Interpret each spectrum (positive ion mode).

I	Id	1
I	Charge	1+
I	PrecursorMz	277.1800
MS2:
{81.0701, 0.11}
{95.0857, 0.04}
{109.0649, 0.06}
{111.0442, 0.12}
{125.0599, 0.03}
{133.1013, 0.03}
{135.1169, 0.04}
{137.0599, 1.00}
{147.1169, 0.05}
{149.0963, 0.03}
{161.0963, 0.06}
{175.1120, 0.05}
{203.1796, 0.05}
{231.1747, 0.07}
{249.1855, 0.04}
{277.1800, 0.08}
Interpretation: The ion is C17H25O3+. Estimated probability 1.00. RT = 4.4 min.
Fragment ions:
  277.1800: C17H25O3+ precursor
  231.1747: C16H23O+
  203.1796: C15H23+
  175.1120: C12H15O+
  161.0963: C11H13O+
  147.1169: C11H15+
  137.0599: C8H9O2+
  135.1169: C10H15+
  111.0442: C6H7O2+
  109.0649: C7H9O+
  81.0701: C6H9+

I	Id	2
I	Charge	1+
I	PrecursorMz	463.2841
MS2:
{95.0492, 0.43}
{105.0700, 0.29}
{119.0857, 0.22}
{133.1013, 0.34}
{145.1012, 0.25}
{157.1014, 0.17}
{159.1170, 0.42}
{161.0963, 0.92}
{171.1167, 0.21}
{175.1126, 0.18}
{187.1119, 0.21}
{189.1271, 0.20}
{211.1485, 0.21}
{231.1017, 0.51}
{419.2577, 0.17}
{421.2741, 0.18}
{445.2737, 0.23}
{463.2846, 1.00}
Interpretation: The ion is C30H39O4+. Estimated probability 0.90. RT = 4.4 min.
Fragment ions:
  463.2846: C30H39O4+ precursor
  445.2737: C30H37O3+
  421.2741: C28H37O3+
  419.2577: C28H35O3+
  231.1017: C14H15O3+
  211.1485: C16H19+
  189.1271: C13H17O+
  187.1119: C13H15O+
  175.1126: C12H15O+
  171.1167: C13H15+
  161.0963: C11H13O+
  159.1170: C12H15+
  157.1014: C12H13+
  145.1012: C11H13+
  133.1013: C10H13+
  119.0857: C9H11+
  105.0700: C8H9+
  95.0492: C6H7O+

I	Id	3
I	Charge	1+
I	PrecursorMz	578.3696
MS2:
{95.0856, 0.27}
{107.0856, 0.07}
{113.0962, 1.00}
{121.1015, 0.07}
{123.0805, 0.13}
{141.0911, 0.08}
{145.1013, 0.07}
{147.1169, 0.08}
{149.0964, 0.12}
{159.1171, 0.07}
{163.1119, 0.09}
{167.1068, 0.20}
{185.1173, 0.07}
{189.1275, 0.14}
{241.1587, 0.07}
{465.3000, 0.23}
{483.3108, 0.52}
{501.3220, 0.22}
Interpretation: [M+NH4]+ of C32H48O8. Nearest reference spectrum Dihydrocucurbitacin b, C1(=O)CC2(C)C(C(C)(O)C(=O)CCC(C)(C)OC(C)=O)C(O)CC2(C)C2CC=C3C(CC(O)C(=O)C3(C)C)C12C; the fit is partial, so an isomer is as likely. RT = 4.5 min.
Fragment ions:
  501.3220: C30H45O6+
  483.3108: C30H43O5+
  465.3000: C30H41O4+
  189.1275: C13H17O+
  185.1173: C10H17O3+
  167.1068: C10H15O2+
  163.1119: C11H15O+
  159.1171: C12H15+
  149.0964: C10H13O+
  147.1169: C11H15+
  145.1013: C11H13+
  141.0911: C8H13O2+
  123.0805: C8H11O+
  121.1015: C9H13+
  113.0962: C7H13O+
  107.0856: C8H11+
  95.0856: C7H11+

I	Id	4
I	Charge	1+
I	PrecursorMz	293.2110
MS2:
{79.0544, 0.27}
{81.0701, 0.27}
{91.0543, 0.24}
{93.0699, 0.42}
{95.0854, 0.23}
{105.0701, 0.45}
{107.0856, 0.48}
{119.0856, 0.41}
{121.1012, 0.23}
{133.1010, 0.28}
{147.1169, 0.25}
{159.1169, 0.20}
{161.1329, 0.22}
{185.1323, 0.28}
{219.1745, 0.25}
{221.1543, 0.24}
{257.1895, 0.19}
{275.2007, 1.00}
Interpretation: The ion is C18H29O3+. Estimated probability 1.00. RT = 4.5 min.
Fragment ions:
  275.2007: C18H27O2+
  257.1895: C18H25O+
  221.1543: C14H21O2+
  219.1745: C15H23O+
  161.1329: C12H17+
  159.1169: C12H15+
  147.1169: C11H15+
  133.1010: C10H13+
  121.1012: C9H13+
  119.0856: C9H11+
  107.0856: C8H11+
  105.0701: C8H9+
  95.0854: C7H11+
  93.0699: C7H9+
  91.0543: C7H7+
  81.0701: C6H9+
  79.0544: C6H7+

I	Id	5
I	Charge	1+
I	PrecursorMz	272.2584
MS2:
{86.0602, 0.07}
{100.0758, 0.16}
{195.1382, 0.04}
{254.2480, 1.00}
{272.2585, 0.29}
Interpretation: C16H34NO2+; most likely C16H33NO2 as [M+H]+. No structure assigned. Estimated probability 0.81. RT = 4.5 min.
Fragment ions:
  272.2585: C16H34NO2+ precursor
  254.2480: C16H32NO+
  100.0758: C5H10NO+
  86.0602: C4H8NO+
Structure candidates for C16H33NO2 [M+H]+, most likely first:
  CCCCCCCCCCCCN1CCOC(O)C1 (in silico) (0.11)
  none of these (0.89)

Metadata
Organism: Cucumis melo
MS platform: Q Exactive
Material: leaf 6
Treatment: Pseudomonas 1606 and 3610 together
Project: bacterized plants
Tags: Bacterized plants
